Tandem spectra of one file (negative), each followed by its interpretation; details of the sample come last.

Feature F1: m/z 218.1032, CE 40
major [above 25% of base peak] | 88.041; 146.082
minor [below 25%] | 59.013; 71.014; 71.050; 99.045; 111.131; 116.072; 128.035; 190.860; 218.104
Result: pantothenic acid, C9H17NO5, [M-H]-, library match (level 2). SMILES CC(C)(CO)C(O)C(=O)NCCC(=O)O. Class: Organic oxygen compounds / Organooxygen compounds. Retention 7.2 min.

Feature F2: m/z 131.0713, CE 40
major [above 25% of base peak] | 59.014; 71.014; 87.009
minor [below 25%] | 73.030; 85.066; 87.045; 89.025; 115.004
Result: Ion formula C6H11O3-; adduct and structure open. (p = 1.00). Retention 7.3 min.

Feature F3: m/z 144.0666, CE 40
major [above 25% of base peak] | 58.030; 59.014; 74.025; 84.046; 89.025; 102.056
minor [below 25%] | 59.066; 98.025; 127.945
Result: Ion formula C6H10NO3-; adduct and structure open. Class: Carboxylic acids and derivatives. (p = 1.00). Retention 7.3 min.

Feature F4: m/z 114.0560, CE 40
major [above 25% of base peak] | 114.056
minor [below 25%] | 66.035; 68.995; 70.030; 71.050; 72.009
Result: Ion formula C5H8NO2-; adduct and structure open. (p = 1.00). Retention 7.4 min.
Possible structures for C5H9NO2 [M-H]- (probability): 2,3-dimethyloxirane-2-carboxamide, CC1OC1(C)C(N)=O, p=0.11 | Pleurocybellaziridin, CC1(C)NC1C(=O)O, p=0.04 | not listed, p=0.85

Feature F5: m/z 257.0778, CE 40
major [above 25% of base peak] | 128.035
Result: Ion formula C10H13N2O6-; adduct and structure open. (p = 0.98). Retention 7.7 min.

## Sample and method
Source: Mus musculus
MS platform: Thermo Q Exactive Orbitrap
Study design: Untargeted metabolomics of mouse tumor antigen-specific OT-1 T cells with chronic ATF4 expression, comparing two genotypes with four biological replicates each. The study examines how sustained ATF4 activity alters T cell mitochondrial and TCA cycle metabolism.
Extract: 80% methanol
Material: T cells
This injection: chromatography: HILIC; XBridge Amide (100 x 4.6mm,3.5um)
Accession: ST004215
